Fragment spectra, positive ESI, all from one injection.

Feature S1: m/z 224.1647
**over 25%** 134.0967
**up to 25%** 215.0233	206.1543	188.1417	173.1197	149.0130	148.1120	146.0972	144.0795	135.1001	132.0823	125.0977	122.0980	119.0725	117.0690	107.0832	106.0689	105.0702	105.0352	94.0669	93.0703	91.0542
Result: Fragments: 146.0972 C10H12N+, 134.0967 C9H12N+, 117.0690 C9H9+, 105.0702 C8H9+. Ion formula C13H22NO2+; adduct and structure open. Estimated probability 0.99. Retention time: 271 s.

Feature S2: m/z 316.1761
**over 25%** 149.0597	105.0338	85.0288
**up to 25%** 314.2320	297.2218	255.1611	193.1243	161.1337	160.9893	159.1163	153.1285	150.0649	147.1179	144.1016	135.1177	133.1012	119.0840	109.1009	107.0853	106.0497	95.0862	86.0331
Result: Assigned ions: 255.1611 C14H23O4+, 149.0597 C9H9O2+, 105.0338 C7H5O+, 85.0288 C4H5O2+. Level 3: CAR 8:2;O2 | C15H25NO6 | [M+H]+. Retention time: 273 s.

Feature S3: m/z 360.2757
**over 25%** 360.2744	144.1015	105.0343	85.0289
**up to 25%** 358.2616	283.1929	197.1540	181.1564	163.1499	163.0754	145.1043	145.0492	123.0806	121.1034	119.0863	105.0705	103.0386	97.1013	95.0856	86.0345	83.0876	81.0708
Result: Main product ions: 163.0754 C10H11O2+, 144.1015 C7H14NO2+, 105.0343 C7H5O+, 85.0289 C4H5O2+. [M+H]+ of CAR 12:0;O, C19H37NO5 (rule-based lipid annotation). Retention time: 290 s.

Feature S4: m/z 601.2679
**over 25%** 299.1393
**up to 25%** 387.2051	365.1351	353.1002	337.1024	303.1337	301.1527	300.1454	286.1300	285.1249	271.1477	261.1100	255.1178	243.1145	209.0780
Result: Fragment formulas: 365.1351 C17H21N2O7+, 285.1249 C16H17N2O3+, 243.1145 C14H15N2O2+. Likely formula C33H36N4O7 ([M+H]+, ion C33H37N4O7+). Likely class: Tetrapyrroles and derivatives. Estimated probability 0.93. Retention time: 307 s.

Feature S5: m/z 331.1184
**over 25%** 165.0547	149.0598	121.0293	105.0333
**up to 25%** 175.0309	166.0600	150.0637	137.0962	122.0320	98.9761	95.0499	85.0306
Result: Peaks explained: 165.0547 C9H9O3+, 149.0598 C9H9O2+, 121.0293 C7H5O2+, 105.0333 C7H5O+. Likely formula C18H18O6 ([M+H]+, ion C18H19O6+). Likely class: Benzene and substituted derivatives. Estimated probability 1.00. Retention time: 308 s.
Candidates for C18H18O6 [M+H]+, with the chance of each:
  O=C(OCCOCCOC(=O)c1ccc(O)cc1)c1ccccc1 (in silico), p=0.17
  O=C(OCCOCCOC(=O)c1ccccc1O)c1ccccc1 (in silico), p=0.06
  none of these, p=0.77

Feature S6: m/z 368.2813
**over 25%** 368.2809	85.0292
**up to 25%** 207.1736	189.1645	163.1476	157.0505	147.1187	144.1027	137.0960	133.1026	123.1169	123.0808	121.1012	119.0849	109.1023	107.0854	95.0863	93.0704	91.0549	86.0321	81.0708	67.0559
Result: Ion formula C21H38NO4+; adduct and structure open. Likely class: Fatty Acyls. Estimated probability 1.00. Retention time: 327 s.

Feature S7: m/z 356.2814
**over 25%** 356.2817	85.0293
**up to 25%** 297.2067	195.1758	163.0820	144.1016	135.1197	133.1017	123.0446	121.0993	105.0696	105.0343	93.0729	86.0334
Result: Peaks explained: 297.2067 C17H29O4+, 144.1016 C7H14NO2+, 105.0343 C7H5O+, 85.0293 C4H5O2+. acylcarnitine; CAR 13:1; C20H37NO4; [M+H]+. Retention time: 328 s.

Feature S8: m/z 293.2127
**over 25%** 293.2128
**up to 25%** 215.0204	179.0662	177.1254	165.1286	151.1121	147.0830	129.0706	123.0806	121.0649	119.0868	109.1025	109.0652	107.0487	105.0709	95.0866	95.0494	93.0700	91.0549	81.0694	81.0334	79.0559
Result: Main product ions: 151.1121 C10H15O+, 121.0649 C8H9O+, 95.0494 C6H7O+. Ion formula C18H29O3+; adduct and structure open. Estimated probability 1.00. Retention time: 373 s.

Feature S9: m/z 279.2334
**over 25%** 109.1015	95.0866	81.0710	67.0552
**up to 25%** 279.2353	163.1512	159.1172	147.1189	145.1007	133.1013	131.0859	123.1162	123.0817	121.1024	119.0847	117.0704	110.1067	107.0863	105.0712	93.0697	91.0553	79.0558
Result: [M+H]+ of C18H30O2. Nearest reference: FA 18:3; the fit is partial. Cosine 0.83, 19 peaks. Retention time: 383 s.

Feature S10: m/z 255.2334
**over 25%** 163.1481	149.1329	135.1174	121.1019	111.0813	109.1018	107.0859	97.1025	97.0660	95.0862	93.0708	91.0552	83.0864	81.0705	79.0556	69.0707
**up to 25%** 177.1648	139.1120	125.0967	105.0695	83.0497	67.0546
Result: Peaks explained: 135.1174 C10H15+, 107.0859 C8H11+, 95.0862 C7H11+, 93.0708 C7H9+. Ion formula C16H31O2+; adduct and structure open. Estimated probability 1.00. Retention time: 384 s.

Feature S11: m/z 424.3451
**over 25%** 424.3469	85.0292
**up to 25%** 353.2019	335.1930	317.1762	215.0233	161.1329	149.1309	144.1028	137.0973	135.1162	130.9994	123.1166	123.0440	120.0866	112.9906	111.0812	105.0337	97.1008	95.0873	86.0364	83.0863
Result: Fragments: 144.1028 C7H14NO2+, 111.0812 C7H11O+, 105.0337 C7H5O+, 95.0873 C7H11+, 85.0292 C4H5O2+, 83.0863 C6H11+. Ion formula C25H46NO4+; adduct and structure open. Likely class: Fatty Acyls. Estimated probability 0.97. Retention time: 390 s.

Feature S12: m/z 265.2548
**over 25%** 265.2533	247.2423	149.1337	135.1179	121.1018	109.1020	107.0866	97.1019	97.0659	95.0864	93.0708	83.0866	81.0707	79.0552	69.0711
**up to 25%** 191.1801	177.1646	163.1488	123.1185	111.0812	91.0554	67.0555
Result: Peaks explained: 135.1179 C10H15+, 121.1018 C9H13+, 107.0866 C8H11+, 95.0864 C7H11+, 93.0708 C7H9+, 81.0707 C6H9+. Ion formula C18H33O+; adduct and structure open. Estimated probability 1.00. Retention time: 427 s.

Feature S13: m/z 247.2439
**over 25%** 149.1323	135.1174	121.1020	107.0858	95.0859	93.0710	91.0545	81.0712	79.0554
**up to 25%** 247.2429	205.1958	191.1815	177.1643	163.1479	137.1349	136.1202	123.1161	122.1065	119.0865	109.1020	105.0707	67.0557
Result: Fragment formulas: 121.1020 C9H13+, 107.0858 C8H11+, 93.0710 C7H9+. Ion formula C18H31+; adduct and structure open. Estimated probability 0.99. Retention time: 429 s.

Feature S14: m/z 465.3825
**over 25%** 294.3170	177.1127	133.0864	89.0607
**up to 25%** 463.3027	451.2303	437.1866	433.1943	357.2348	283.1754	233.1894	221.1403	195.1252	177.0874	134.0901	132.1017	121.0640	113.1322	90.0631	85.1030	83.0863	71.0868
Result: Fragments: 283.1754 C12H27O7+, 121.0640 C8H9O+, 85.1030 C6H13+, 71.0868 C5H11+. Likely formula C25H52O7 ([M+H]+, ion C25H53O7+). Likely class: Organooxygen compounds. Estimated probability 0.95. Retention time: 437 s.
Candidates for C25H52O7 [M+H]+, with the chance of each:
  CCCCCCCCCCCCCOCCOCCOCCOCCOCCOCCO, p=0.42
  CC(C)CCCCCCCCCCOCCOCCOCCOCCOCCOCCO, p=0.05
  none of these, p=0.53

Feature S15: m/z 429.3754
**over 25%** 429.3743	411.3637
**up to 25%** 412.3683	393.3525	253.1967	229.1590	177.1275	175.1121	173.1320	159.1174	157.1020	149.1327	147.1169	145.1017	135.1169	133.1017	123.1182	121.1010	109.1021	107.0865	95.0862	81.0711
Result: Assigned ions: 411.3637 C29H47O+, 175.1121 C12H15O+, 159.1174 C12H15+. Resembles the [M+H]+ spectrum of 7-Oxocholesterol (CC(C)CCCC(C)C1CCC2C3C(=O)C=C4CC(O)CCC4(C)C3CCC12C, m/z 401.3414); the precursor differs by +C2H4. 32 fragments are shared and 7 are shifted. That gives C29H48O2 ([M+H]+). The formula is firmer than the structure. Retention time: 561 s.

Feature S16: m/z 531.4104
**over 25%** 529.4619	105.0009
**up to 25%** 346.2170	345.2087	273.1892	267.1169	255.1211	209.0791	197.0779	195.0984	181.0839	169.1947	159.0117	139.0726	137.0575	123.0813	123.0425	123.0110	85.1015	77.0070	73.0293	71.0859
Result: Fragment formulas: 345.2087 C18H33O4S+, 105.0009 C3H5O2S+, 85.1015 C6H13+, 73.0293 C3H5O2+. Likely formula C30H58O5S ([M+H]+, ion C30H59O5S+). Likely class: Carboxylic acids and derivatives. Estimated probability 0.96. Retention time: 599 s.
Candidates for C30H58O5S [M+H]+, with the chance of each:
  Didodecyl 3,3'-sulphinylbispropionate, CCCCCCCCCCCCOC(=O)CC[S+]([O-])CCC(=O)OCCCCCCCCCCCC, p=0.22
  CCCCCCCCCCCCOC(=O)CCSCC(O)C(=O)OCCCCCCCCCCCC, p=0.07
  CCCCCCCCCCCCOC(=O)CCSCCC(=O)OCCCCCCCCCCCCO (in silico), p=0.04
  none of these, p=0.67

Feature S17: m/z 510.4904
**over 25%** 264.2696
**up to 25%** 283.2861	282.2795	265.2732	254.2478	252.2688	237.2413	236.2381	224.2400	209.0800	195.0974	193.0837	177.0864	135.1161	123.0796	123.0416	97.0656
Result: Fragment formulas: 282.2795 C18H36NO+, 264.2696 C18H34N+, 236.2381 C16H30N+. Lipid: Cer 18:1;O2/14:0 (C32H63NO3, [M+H]+). Retention time: 611 s.

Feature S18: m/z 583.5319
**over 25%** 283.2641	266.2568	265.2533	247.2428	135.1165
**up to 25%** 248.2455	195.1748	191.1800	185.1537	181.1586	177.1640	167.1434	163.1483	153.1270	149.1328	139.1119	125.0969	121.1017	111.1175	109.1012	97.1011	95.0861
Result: Fragments: 283.2641 C18H35O2+, 265.2533 C18H33O+, 247.2428 C18H31+, 135.1165 C10H15+. Likely formula C36H70O5 ([M+H]+, ion C36H71O5+). Likely class: Fatty Acyls. Estimated probability 0.91. Retention time: 621 s.
Candidates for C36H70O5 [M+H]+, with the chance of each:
  12-(12-hydroxyoctadecanoyloxy)octadecanoic acid, CCCCCCC(O)CCCCCCCCCCC(=O)OC(CCCCCC)CCCCCCCCCCC(=O)O, p=0.16
  12-(7-hydroxyoctadecanoyloxy)octadecanoic acid, CCCCCCCCCCCC(O)CCCCCC(=O)OC(CCCCCC)CCCCCCCCCCC(=O)O, p=0.05
  8-hydroxyoctadecanoyl 8-hydroxyoctadecanoate, CCCCCCCCCCC(O)CCCCCCC(=O)OC(=O)CCCCCCC(O)CCCCCCCCCC, p=0.03
  none of these, p=0.76

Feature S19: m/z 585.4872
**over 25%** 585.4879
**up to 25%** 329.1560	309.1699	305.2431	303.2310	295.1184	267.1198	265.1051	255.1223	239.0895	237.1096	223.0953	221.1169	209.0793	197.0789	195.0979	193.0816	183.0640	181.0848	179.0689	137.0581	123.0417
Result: Likely formula C36H66O4 ([M+Na]+, ion C36H66NaO4+). Likely class: Fatty Acyls. Another ion of the same compound would help confirm this. Estimated probability 0.92. Retention time: 665 s.

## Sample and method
Organism or sample type: Homo sapiens
Mass spectrometer: maXis
Material: infant stool
Method: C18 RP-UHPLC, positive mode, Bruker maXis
Clinical group: preterm infant
Data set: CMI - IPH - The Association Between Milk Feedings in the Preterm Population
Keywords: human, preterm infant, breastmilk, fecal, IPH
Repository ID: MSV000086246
